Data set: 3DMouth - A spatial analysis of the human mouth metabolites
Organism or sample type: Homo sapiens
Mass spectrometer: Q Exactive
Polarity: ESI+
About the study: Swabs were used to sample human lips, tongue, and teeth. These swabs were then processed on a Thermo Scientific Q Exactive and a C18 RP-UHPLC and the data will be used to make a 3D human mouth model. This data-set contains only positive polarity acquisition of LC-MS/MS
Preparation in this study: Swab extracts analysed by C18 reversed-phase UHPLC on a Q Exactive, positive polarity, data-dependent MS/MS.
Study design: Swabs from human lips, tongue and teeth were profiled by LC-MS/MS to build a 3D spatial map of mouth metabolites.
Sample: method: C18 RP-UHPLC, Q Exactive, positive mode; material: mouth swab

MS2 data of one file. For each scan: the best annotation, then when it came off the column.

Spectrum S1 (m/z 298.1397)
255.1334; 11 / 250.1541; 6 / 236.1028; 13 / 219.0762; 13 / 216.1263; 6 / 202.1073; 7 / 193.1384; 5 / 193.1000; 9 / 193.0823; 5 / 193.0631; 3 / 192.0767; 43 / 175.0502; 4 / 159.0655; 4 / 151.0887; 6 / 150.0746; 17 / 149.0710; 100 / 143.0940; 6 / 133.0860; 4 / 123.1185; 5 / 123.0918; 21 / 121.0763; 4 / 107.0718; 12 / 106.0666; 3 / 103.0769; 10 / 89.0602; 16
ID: C13H20N3O5+; most likely C13H19N3O5 as [M+H]+. No structure assigned. Likely class: Benzene and substituted derivatives. Retention time: 2.17 min.
Peaks: m/z 89.0602 C4H9O2+; m/z 123.0918 C7H11N2+; m/z 149.0710 C8H9N2O+; m/z 192.0767 C9H10N3O2+; m/z 202.1073 C9H16NO4+ (loss of C4H4N2O); m/z 219.0762 C11H11N2O3+ (loss of C2H9NO2); m/z 236.1028 C11H14N3O3+ (loss of C2H6O2); m/z 255.1334 C12H19N2O4+ (loss of HNCO)

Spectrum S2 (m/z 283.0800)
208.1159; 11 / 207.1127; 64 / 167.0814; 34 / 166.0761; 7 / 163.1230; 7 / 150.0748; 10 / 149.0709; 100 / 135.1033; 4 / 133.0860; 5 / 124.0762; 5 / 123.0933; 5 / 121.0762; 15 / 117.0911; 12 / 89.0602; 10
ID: The ion is C12H12N4NaO3+. Another ion of the same compound would help confirm this. Retention time: 2.20 min.
Peaks: m/z 121.0762 C7H9N2+; m/z 124.0762 C7H10NO+; m/z 149.0709 C8H9N2O+; m/z 167.0814 C8H11N2O2+

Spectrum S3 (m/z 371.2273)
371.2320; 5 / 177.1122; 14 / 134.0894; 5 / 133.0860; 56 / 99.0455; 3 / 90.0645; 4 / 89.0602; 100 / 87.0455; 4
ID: The ion is C16H35O9+. Likely class: Organooxygen compounds. Retention time: 2.04 min.
Peaks: m/z 89.0602 C4H9O2+; m/z 177.1122 C8H17O4+; m/z 371.2320 C16H35O9+ precursor

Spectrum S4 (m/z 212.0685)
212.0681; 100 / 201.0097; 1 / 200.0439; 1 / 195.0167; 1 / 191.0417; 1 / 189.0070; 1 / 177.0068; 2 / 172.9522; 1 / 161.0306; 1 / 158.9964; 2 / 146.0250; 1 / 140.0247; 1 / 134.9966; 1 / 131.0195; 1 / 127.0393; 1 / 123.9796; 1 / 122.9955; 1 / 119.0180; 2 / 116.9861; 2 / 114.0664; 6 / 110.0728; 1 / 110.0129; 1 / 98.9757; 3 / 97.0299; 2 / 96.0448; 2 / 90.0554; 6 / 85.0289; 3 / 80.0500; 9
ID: The ion is C8H15KNO3+. Another ion of the same compound would help confirm this. Retention time: 0.34 min.
Peaks: m/z 80.0500 C5H6N+; m/z 85.0289 C4H5O2+; m/z 90.0554 C3H8NO2+; m/z 96.0448 C5H6NO+; m/z 123.9796 C3H3KNO2+ (loss of C5H12O); m/z 127.0393 C6H7O3+ (loss of C2H8KN); m/z 212.0681 C8H15KNO3+ precursor

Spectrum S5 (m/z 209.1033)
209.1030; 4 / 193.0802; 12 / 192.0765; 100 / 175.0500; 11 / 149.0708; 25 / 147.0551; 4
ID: The ion is C9H13N4O2+. Retention time: 0.71 min.
Peaks: m/z 149.0708 C8H9N2O+ (loss of CH4N2O); m/z 192.0765 C9H10N3O2+ (loss of NH3); m/z 209.1030 C9H13N4O2+ precursor

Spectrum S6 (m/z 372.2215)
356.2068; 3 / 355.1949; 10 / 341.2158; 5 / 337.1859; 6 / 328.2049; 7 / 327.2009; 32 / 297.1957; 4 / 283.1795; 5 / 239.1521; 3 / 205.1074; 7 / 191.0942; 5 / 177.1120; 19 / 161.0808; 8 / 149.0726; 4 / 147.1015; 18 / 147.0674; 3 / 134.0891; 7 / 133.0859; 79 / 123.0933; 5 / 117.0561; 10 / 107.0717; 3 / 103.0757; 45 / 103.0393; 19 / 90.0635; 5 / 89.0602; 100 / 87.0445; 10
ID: C15H34NO9+; most likely C15H30O9 as [M+NH4]+. No structure assigned. Likely class: Carboxylic acids and derivatives. Retention time: 2.25 min.
Peaks: m/z 87.0445 C4H7O2+; m/z 89.0602 C4H9O2+; m/z 103.0393 C4H7O3+; m/z 103.0757 C5H11O2+; m/z 147.1015 C7H15O3+; m/z 161.0808 C7H13O4+; m/z 177.1120 C8H17O4+; m/z 327.2009 C14H31O8+ (loss of CH3NO); m/z 337.1859 C15H29O8+ (loss of H2O + NH3)
Candidates for C15H30O9 [M+NH4]+, with the chance of each: O=C(O)CCOCCOCCOCCOCCOCCOCCO: 0.43; COC(=O)COCCOCCOCCOCCOCCOCCO: 0.09; not listed: 0.48

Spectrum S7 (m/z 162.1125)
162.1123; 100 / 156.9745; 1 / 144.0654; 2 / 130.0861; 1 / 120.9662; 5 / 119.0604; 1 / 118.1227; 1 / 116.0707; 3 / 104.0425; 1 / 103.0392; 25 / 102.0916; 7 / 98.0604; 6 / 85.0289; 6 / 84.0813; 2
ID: The ion is C7H16NO3+. Retention time: 0.32 min.
Peaks: m/z 84.0813 C5H10N+ (loss of C2H6O3); m/z 85.0289 C4H5O2+ (loss of C3H11NO); m/z 98.0604 C5H8NO+ (loss of C2H8O2); m/z 102.0916 C5H12NO+ (loss of C2H4O2); m/z 103.0392 C4H7O3+ (loss of C3H9N); m/z 116.0707 C5H10NO2+ (loss of C2H6O); m/z 162.1123 C7H16NO3+ precursor

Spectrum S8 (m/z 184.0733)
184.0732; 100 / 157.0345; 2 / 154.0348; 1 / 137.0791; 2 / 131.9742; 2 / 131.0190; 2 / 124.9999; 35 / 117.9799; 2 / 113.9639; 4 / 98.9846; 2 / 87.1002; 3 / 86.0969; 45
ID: The ion is C5H15NO4P+. Likely class: Organic phosphoric acids and derivatives. Retention time: 0.38 min.
Peaks: m/z 86.0969 C5H12N+ (loss of H3PO4); m/z 98.9846 H4O4P+ (loss of C5H11N); m/z 124.9999 C2H6O4P+ (loss of C3H9N); m/z 184.0732 C5H15NO4P+ precursor

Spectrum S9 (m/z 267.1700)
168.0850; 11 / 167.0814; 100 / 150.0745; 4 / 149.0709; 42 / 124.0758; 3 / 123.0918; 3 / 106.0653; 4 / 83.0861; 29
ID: Ion formula probably C14H23N2O3+. Retention time: 2.05 min.
Peaks: m/z 83.0861 C6H11+; m/z 149.0709 C8H9N2O+; m/z 167.0814 C8H11N2O2+

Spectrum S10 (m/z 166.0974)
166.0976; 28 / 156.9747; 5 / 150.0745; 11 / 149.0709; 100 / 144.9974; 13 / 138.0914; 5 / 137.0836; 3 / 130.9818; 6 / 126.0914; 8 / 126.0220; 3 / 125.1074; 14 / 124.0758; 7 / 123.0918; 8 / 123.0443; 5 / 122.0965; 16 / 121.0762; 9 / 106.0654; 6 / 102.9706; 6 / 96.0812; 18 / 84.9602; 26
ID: C8H12N3O+; most likely C8H11N3O as [M+H]+. No structure assigned. Retention time: 0.30 min.
Peaks: m/z 96.0812 C6H10N+ (loss of C2H2N2O); m/z 106.0654 C7H8N+ (loss of CH4N2O); m/z 121.0762 C7H9N2+ (loss of CH3NO); m/z 123.0918 C7H11N2+ (loss of HNCO); m/z 124.0758 C7H10NO+ (loss of CH2N2); m/z 126.0914 C7H12NO+ (loss of CN2); m/z 149.0709 C8H9N2O+ (loss of NH3); m/z 166.0976 C8H12N3O+ precursor
Candidates for C8H11N3O [M+H]+, with the chance of each: (3-amino-4-methylphenyl)urea, Cc1ccc(NC(N)=O)cc1N: 0.17; (5-amino-2-methylphenyl)urea, Cc1ccc(N)cc1NC(N)=O: 0.03; not listed: 0.80

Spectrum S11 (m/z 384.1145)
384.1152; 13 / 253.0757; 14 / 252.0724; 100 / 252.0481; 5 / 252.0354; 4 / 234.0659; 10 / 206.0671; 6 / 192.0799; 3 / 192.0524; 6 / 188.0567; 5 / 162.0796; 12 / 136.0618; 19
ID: Level 2: S-N6-succinyladenosine | C14H17N5O8 | [M+H]+ | O=C(O)CC(Nc1ncnc2c1ncn2C1OC(CO)C(O)C1O)C(=O)O. Belongs to Nucleosides, nucleotides, and analogues / Purine nucleosides. Retention time: 0.69 min.
Peaks: m/z 162.0796 C9H10N2O+•; m/z 192.0524 C7H6N5O2+; m/z 384.1152 C14H18N5O8+ precursor

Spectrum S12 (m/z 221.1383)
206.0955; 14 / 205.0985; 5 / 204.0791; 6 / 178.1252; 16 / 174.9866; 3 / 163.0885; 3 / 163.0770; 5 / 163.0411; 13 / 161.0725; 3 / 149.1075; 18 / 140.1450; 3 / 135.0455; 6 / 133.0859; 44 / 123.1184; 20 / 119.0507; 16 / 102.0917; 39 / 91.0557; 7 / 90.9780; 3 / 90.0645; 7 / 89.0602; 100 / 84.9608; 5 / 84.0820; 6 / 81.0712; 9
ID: C10H21O5+; most likely C10H20O5 as [M+H]+. No structure assigned. Retention time: 1.60 min.
Peaks: m/z 89.0602 C4H9O2+
Candidates, with the chance of each: 15-Crown-5, C1COCCOCCOCCOCCO1 as [M+H]+: 0.24; pentaethylene glycol, OCCOCCOCCOCCOCCO as [M+H-H2O]+: 0.14; 1,2,5,8,11-pentaoxacyclopentadecane, C1CCOOCCOCCOCCOC1 as [M+H]+: 0.03; not listed: 0.59

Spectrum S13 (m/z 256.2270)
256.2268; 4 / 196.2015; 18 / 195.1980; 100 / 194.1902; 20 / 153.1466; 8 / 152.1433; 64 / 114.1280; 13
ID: The ion is C15H30NO2+. Retention time: 2.33 min.
Peaks: m/z 114.1280 C7H16N+; m/z 152.1433 C10H18N+; m/z 194.1902 C13H24N+ (loss of C2H6O2); m/z 256.2268 C15H30NO2+ precursor

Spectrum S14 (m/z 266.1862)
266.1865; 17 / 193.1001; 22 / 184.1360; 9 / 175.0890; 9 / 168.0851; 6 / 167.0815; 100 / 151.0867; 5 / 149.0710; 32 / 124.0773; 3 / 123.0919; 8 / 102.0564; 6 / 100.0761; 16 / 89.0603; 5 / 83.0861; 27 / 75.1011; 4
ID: The ion is C14H24N3O2+. Likely class: Benzene and substituted derivatives. Retention time: 2.15 min.
Peaks: m/z 83.0861 C6H11+; m/z 100.0761 C5H10NO+; m/z 123.0919 C7H11N2+; m/z 149.0710 C8H9N2O+; m/z 151.0867 C8H11N2O+; m/z 167.0815 C8H11N2O2+ (loss of C6H13N); m/z 266.1865 C14H24N3O2+ precursor

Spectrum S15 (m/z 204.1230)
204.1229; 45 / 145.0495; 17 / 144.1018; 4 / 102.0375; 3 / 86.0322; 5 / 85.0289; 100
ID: The ion is C9H18NO4+. Retention time: 0.41 min.
Peaks: m/z 85.0289 C4H5O2+; m/z 145.0495 C6H9O4+ (loss of C3H9N); m/z 204.1229 C9H18NO4+ precursor
Candidates for C9H18NO4 [M+H]+, with the chance of each: Acetylcarnitine, CC(=O)OC(CC(=O)O)C[N+](C)(C)C: 0.30; not listed: 0.70

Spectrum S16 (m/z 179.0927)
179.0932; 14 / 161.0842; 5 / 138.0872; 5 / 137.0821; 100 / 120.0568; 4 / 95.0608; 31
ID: The ion is C8H11N4O+. Retention time: 0.08 min.
Peaks: m/z 95.0608 C5H7N2+ (loss of C3H4N2O); m/z 120.0568 C6H6N3+ (loss of C2H5NO); m/z 137.0821 C6H9N4+ (loss of C2H2O); m/z 179.0932 C8H11N4O+ precursor

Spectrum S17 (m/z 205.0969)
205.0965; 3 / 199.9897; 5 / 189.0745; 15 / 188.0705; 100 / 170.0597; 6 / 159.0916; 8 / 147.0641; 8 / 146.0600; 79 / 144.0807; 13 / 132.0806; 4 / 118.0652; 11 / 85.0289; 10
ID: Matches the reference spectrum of Tryptophan. Formula C11H12N2O2, ion [M+H]+, structure NC(Cc1c[nH]c2ccccc12)C(=O)O. Could also be O=C(O)CNCc1c[nH]c2ccccc12. Class: Organoheterocyclic compounds > Indoles and derivatives. Retention time: 0.88 min.
Peaks: m/z 118.0652 C8H8N+ (loss of C3H5NO2); m/z 132.0806 C9H10N+ (loss of C2H3NO2); m/z 144.0807 C10H10N+ (loss of CH3NO2); m/z 146.0600 C9H8NO+ (loss of C2H5NO); m/z 159.0916 C10H11N2+ (loss of CH2O2); m/z 170.0597 C11H8NO+ (loss of H2O + NH3); m/z 188.0705 C11H10NO2+ (loss of NH3); m/z 205.0965 C11H13N2O2+ precursor

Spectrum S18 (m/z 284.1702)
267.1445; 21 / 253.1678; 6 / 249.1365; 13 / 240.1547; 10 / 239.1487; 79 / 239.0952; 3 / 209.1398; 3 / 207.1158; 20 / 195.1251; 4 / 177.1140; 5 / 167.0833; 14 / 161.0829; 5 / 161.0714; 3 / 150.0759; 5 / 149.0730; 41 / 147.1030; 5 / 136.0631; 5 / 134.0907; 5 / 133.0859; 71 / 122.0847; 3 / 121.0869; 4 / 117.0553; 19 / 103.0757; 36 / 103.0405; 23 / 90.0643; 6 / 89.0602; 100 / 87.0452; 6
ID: C11H26NO7+; most likely C11H22O7 as [M+NH4]+. No structure assigned. Retention time: 1.74 min.
Peaks: m/z 87.0452 C4H7O2+; m/z 89.0602 C4H9O2+; m/z 103.0757 C5H11O2+; m/z 117.0553 C5H9O3+; m/z 239.1487 C10H23O6+ (loss of CH3NO); m/z 267.1445 C11H23O7+ (loss of NH3)
Candidates for C11H22O7 [M+NH4]+, with the chance of each: O=COCCOCCOCCOCCOCCO (in silico): 0.18; not listed: 0.82

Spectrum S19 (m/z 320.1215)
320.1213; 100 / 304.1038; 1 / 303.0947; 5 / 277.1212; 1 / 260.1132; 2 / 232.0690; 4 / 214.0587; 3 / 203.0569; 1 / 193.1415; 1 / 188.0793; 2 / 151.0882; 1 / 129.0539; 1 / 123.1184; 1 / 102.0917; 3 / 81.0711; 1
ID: C13H19N3NaO5+; most likely C13H19N3O5 as [M+Na]+. No structure assigned. Likely class: Benzene and substituted derivatives. Retention time: 2.17 min.
Peaks: m/z 102.0917 C5H12NO+; m/z 188.0793 C8H11N3NaO+; m/z 203.0569 C9H10NNaO3+•; m/z 214.0587 C9H9N3NaO2+; m/z 232.0690 C9H11N3NaO3+ (loss of C4H8O2); m/z 260.1132 C12H17N2NaO3+•; m/z 303.0947 C13H16N2NaO5+ (loss of NH3); m/z 304.1038 C13H17N2NaO5+•; m/z 320.1213 C13H19N3NaO5+ precursor
